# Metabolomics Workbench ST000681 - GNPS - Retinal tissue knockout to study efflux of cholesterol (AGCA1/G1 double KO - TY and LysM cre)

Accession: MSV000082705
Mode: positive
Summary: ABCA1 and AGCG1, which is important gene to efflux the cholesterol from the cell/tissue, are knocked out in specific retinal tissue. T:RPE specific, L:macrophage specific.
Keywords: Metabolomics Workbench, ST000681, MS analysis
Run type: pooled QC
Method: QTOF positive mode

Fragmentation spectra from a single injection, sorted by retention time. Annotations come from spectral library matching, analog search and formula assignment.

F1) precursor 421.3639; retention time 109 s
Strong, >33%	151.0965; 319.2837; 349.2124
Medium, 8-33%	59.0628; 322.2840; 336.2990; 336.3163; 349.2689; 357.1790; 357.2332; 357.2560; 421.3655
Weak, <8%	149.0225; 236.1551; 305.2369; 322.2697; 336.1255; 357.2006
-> Unassigned.

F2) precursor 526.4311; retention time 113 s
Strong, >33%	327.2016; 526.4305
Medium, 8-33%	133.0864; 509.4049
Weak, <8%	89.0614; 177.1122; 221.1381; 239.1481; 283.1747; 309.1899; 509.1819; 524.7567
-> C27H60NO8+; most likely C27H56O8 as [M+NH4]+. No structure assigned. Likely class: Organooxygen compounds. Estimated probability 0.92.
Peaks: 283.1747 C12H27O7+ | 327.2016 C14H31O8+ | 509.4049 C27H57O8+ loss of NH3 | 526.4305 C27H60NO8+ (precursor)

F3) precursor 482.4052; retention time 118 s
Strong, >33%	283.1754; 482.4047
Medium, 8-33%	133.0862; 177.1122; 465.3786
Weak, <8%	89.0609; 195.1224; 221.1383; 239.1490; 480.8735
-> C25H56NO7+; most likely C25H52O7 as [M+NH4]+. No structure assigned. Likely class: Organooxygen compounds. Estimated probability 0.94.
Chance of each structure for C25H52O7 [M+NH4]+: CCCCCCCCCCCCCOCCOCCOCCOCCOCCOCCO 22% | CCCCCCCCCCCC(C)OCCOCCOCCOCCOCCOCCO (in silico) 10% | none of these 68%
Peaks: 283.1754 C12H27O7+ | 465.3786 C25H53O7+ loss of NH3 | 482.4047 C25H56NO7+ (precursor)

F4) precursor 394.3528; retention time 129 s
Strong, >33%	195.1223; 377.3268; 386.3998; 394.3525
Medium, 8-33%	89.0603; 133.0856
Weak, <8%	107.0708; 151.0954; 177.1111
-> C21H48NO5+; most likely C21H44O5 as [M+NH4]+. No structure assigned. Likely class: Organooxygen compounds. Estimated probability 0.93.
Chance of each structure for C21H44O5 [M+NH4]+: 2-[2-[2-(2-tridecoxyethoxy)ethoxy]ethoxy]ethanol, CCCCCCCCCCCCCOCCOCCOCCOCCO 26% | 2-[2-[2-[2-(11-methyldodecoxy)ethoxy]ethoxy]ethoxy]ethanol, CC(C)CCCCCCCCCCOCCOCCOCCOCCO 3% | none of these 71%
Peaks: 151.0954 C6H15O4+ | 195.1223 C8H19O5+ | 377.3268 C21H45O5+ loss of NH3 | 394.3525 C21H48NO5+ (precursor)

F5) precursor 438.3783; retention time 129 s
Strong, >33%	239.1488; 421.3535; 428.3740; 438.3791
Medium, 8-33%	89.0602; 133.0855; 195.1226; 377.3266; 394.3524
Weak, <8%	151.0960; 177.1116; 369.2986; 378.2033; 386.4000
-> C23H52NO6+; most likely C23H48O6 as [M+NH4]+. No structure assigned. Likely class: Organooxygen compounds. Estimated probability 0.94.
Chance of each structure for C23H48O6 [M+NH4]+: 2-[2-[2-[2-(2-tridecoxyethoxy)ethoxy]ethoxy]ethoxy]ethanol, CCCCCCCCCCCCCOCCOCCOCCOCCOCCO 20% | CCCCCCCCCCCC(C)OCCOCCOCCOCCOCCO (in silico) 8% | CC(C)CC(C)CCCC(C)CCOCCOCCOCCOCCOCCO 3% | none of these 69%
Peaks: 195.1226 C8H19O5+ | 239.1488 C10H23O6+ | 377.3266 C21H45O5+ loss of C2H7NO | 421.3535 C23H49O6+ loss of NH3 | 438.3791 C23H52NO6+ (precursor)

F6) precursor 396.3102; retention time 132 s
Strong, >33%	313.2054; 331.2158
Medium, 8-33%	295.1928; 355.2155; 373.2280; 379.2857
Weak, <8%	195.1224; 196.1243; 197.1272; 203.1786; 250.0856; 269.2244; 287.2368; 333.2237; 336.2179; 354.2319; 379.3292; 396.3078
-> Unknown.

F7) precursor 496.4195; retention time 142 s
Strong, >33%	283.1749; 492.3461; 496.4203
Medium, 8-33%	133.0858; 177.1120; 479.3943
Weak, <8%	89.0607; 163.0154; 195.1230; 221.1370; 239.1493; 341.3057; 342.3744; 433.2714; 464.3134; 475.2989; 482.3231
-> C26H58NO7+; most likely C26H54O7 as [M+NH4]+. No structure assigned. Likely class: Organooxygen compounds. Estimated probability 0.94.
Chance of each structure for C26H54O7 [M+NH4]+: 3,6,9,12,15,18-Hexaoxadotriacontan-1-ol, CCCCCCCCCCCCCCOCCOCCOCCOCCOCCOCCO 30% | CCCCCCCCCCCCC(C)OCCOCCOCCOCCOCCOCCO (in silico) 7% | none of these 63%
Peaks: 283.1749 C12H27O7+ | 479.3943 C26H55O7+ loss of NH3 | 496.4203 C26H58NO7+ (precursor)

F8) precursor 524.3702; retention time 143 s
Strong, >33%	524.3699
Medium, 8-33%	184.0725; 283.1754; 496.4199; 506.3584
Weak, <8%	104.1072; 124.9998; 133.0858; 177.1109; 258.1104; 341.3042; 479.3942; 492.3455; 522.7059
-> Fragments are those of a lysophosphatidylcholine. Mass fits LPC 18:0, C26H54NO7P, as [M+H]+. The spectrum gives chain length, not branching or attachment site.
Peaks: 104.1072 C5H14NO+ | 184.0725 C5H15NO4P+ | 341.3042 C21H41O3+ | 492.3455 C25H51NO6P+ loss of CH4O | 506.3584 C26H53NO6P+ loss of H2O | 524.3699 C26H55NO7P+ (precursor)

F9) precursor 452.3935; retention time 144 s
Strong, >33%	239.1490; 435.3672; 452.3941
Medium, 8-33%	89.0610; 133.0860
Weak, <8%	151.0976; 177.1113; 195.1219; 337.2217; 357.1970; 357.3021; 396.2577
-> C24H54NO6+; most likely C24H50O6 as [M+NH4]+. No structure assigned. Likely class: Organooxygen compounds. Estimated probability 0.98.
Chance of each structure for C24H50O6 [M+NH4]+: CCCCCCCCCCCCCCOCCOCCOCCOCCOCCO 43% | CCCCCCCCCCCCC(C)OCCOCCOCCOCCOCCO (in silico) 5% | none of these 52%
Peaks: 239.1490 C10H23O6+ | 435.3672 C24H51O6+ loss of NH3 | 452.3941 C24H54NO6+ (precursor)

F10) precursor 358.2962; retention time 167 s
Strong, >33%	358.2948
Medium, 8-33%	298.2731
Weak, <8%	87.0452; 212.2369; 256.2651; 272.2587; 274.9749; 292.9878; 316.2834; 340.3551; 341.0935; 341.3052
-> Composition C20H40NO4+; not identified further. Estimated probability 0.99.
Peaks: 212.2369 C14H30N+ | 272.2587 C16H34NO2+ loss of C4H6O2 | 298.2731 C18H36NO2+ loss of C2H4O2 | 316.2834 C18H38NO3+ loss of C2H2O | 358.2948 C20H40NO4+ (precursor)

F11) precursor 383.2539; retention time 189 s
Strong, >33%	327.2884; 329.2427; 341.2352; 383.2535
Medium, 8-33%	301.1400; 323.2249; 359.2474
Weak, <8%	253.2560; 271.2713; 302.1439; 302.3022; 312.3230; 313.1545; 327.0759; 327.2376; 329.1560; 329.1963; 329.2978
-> No annotation.

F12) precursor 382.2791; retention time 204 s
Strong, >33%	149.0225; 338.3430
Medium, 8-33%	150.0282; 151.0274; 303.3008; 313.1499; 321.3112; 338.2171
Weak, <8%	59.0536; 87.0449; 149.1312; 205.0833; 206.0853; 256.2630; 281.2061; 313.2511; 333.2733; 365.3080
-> No confident match or formula.

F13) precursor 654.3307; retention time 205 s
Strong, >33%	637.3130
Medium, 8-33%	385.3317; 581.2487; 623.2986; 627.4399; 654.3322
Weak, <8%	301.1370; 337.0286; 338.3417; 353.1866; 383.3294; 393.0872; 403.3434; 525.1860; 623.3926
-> No confident match or formula.

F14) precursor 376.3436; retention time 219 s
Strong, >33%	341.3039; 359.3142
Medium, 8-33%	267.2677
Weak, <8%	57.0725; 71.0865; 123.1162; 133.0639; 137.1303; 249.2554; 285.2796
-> C21H46NO4+; most likely C21H42O4 as [M+NH4]+. No structure assigned. Likely class: Glycerolipids. Estimated probability 1.00.
Peaks: 267.2677 C18H35O+ | 285.2796 C18H37O2+ loss of C3H9NO2 | 341.3039 C21H41O3+ loss of H2O + NH3 | 359.3142 C21H43O4+ loss of NH3

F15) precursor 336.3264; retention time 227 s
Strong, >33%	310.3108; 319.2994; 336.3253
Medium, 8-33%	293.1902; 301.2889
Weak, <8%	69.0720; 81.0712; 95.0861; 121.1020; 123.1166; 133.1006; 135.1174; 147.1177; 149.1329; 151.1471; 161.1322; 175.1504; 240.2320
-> Best ion formula, uncertain: C22H42NO+. Estimated probability 0.65.
Peaks: 135.1174 C10H15+ | 301.2889 C22H37+ loss of H2O + NH3 | 310.3108 C20H40NO+ loss of C2H2 | 319.2994 C22H39O+ loss of NH3 | 336.3253 C22H42NO+ (precursor)

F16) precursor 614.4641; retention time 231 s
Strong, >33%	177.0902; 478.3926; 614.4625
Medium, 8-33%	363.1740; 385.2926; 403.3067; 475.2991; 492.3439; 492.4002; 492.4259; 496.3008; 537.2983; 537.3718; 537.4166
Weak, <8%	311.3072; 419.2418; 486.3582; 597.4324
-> Not annotated.

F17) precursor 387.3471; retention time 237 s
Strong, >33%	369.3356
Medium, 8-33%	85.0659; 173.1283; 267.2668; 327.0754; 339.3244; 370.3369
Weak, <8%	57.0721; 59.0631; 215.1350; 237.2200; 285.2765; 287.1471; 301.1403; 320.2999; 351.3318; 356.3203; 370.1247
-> C23H47O4+; most likely C23H46O4 as [M+H]+. No structure assigned. Likely class: Fatty Acyls. Estimated probability 0.95.
Chance of each structure for C23H46O4 [M+H]+: [3-hydroxy-2-(hydroxymethyl)-2-methylpropyl] octadecanoate, CCCCCCCCCCCCCCCCCC(=O)OCC(C)(CO)CO 34% | none of these 66%
Peaks: 267.2668 C18H35O+ | 339.3244 C22H43O2+ loss of CH4O2 | 369.3356 C23H45O3+ loss of H2O

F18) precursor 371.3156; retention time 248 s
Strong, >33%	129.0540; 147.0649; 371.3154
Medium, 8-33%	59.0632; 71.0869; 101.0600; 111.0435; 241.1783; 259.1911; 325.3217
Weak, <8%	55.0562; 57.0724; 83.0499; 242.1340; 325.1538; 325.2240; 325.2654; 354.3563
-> [M+H]+ of Di(2-ethylhexyl) adipate (C22H42O4); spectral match. CCCCC(CC)COC(=O)CCCCC(=O)OCC(CC)CCCC. Class: Fatty Acyls.
Peaks: 101.0600 C5H9O2+ | 111.0435 C6H7O2+ | 129.0540 C6H9O3+ | 147.0649 C6H11O4+ | 241.1783 C14H25O3+ (*C(=O)CCCCC(=O)OCC(CC)CCCC) | 259.1911 C14H27O4+ (*OC(=O)CCCCC(=O)OCC(CC)CCCC) | 371.3154 C22H43O4+ (precursor)

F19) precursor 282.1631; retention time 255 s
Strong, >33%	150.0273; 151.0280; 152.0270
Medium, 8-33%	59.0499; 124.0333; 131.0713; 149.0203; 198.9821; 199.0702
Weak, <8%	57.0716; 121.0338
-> Unassigned.

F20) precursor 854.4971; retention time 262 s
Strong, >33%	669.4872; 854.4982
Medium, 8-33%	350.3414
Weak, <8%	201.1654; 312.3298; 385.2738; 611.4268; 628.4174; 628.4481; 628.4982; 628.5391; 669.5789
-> PS 42:11, C48H72NO10P, [M+H]+; phosphatidylserine by its class-specific fragments.
Peaks: 350.3414 C23H44NO+ | 385.2738 C25H37O3+ | 854.4982 C48H73NO10P+ (precursor)

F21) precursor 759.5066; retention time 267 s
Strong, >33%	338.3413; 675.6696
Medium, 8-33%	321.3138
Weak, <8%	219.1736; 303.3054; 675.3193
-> Unassigned.

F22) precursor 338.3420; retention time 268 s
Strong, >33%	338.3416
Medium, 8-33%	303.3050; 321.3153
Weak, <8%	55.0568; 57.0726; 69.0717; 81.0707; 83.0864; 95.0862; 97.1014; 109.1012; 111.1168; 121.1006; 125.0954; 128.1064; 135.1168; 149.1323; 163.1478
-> Composition C22H44NO+; not identified further. Likely class: Fatty Acyls. Estimated probability 1.00.
Peaks: 81.0707 C6H9+ | 83.0864 C6H11+ | 95.0862 C7H11+ | 97.1014 C7H13+ | 109.1012 C8H13+ | 111.1168 C8H15+ | 121.1006 C9H13+ | 125.0954 C8H13O+ | 128.1064 C7H14NO+ | 135.1168 C10H15+ | 149.1323 C11H17+ | 163.1478 C12H19+ | 303.3050 C22H39+ loss of H2O + NH3 | 321.3153 C22H41O+ loss of NH3 | 338.3416 C22H44NO+ (precursor)

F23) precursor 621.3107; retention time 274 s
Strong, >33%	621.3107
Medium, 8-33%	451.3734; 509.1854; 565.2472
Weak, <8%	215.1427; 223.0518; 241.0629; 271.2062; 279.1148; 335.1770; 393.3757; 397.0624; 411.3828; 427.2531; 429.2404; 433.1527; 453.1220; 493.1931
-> C33H51O7P2+; most likely C33H50O7P2 as [M+H]+. No structure assigned. Likely class: Benzene and substituted derivatives. Estimated probability 0.91.
Chance of each structure for C33H50O7P2 [M+H]+: CC(C)(C)c1ccc(OP2OCC3(CO2)COP(=O)(Oc2ccc(C(C)(C)C)cc2C(C)(C)C)OC3)c(C(C)(C)C)c1 30% | CC(C)(C)c1ccc(OP2(=O)OCC3(CO2)COP(=O)(c2ccc(C(C)(C)C)cc2C(C)(C)C)OC3)c(C(C)(C)C)c1 (in silico) 4% | none of these 66%
Peaks: 215.1427 C15H19O+ | 223.0518 C11H12O3P+ | 271.2062 C19H27O+ | 433.1527 C19H31O7P2+ | 453.1220 C21H27O7P2+ | 509.1854 C25H35O7P2+ | 565.2472 C29H43O7P2+ loss of C4H8 | 621.3107 C33H51O7P2+ (precursor)

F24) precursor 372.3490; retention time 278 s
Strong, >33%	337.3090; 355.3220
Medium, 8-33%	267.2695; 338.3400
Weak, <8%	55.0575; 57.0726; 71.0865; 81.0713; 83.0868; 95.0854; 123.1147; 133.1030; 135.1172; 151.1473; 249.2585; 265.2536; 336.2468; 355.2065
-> C22H46NO3+; most likely C22H42O3 as [M+NH4]+. No structure assigned. Estimated probability 0.91.
Peaks: 267.2695 C18H35O+ | 337.3090 C22H41O2+ loss of H2O + NH3 | 355.3220 C22H43O3+ loss of NH3

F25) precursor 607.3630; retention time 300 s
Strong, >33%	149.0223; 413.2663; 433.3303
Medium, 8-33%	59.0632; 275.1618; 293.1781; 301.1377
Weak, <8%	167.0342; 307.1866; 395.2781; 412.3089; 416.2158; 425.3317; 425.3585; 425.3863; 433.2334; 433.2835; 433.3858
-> No annotation.

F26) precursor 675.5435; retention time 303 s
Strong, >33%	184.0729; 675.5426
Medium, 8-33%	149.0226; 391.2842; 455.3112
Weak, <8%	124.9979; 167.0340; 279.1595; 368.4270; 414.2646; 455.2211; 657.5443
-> SM 32:1;O2, C37H75N2O6P, [M+H]+; sphingomyelin by its class-specific fragments.
Peaks: 149.0226 C8H5O3+ | 184.0729 C5H15NO4P+ | 675.5426 C37H76N2O6P+ (precursor)

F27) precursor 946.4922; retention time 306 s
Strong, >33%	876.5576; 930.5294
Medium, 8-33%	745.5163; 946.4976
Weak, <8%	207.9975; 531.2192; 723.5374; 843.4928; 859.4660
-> Not annotated.

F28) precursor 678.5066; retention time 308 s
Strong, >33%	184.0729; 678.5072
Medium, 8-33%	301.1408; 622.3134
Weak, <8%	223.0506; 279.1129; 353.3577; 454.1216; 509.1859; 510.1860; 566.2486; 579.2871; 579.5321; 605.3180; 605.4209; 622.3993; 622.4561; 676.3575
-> phosphatidylcholine; PC 28:0; C36H72NO8P; [M+H]+.
Peaks: 184.0729 C5H15NO4P+ | 301.1408 C11H26O7P+ | 678.5072 C36H73NO8P+ (precursor)

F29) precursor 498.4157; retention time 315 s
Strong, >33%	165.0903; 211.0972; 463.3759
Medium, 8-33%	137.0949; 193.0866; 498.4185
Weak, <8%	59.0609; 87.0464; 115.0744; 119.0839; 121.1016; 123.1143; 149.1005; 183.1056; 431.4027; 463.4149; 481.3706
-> C29H56NO5+; most likely C29H52O5 as [M+NH4]+. No structure assigned. Estimated probability 0.97.
Peaks: 137.0949 C9H13O+ | 165.0903 C10H13O2+ | 193.0866 C11H13O3+ | 211.0972 C11H15O4+ | 463.3759 C29H51O4+ loss of H2O + NH3 | 498.4185 C29H56NO5+ (precursor)
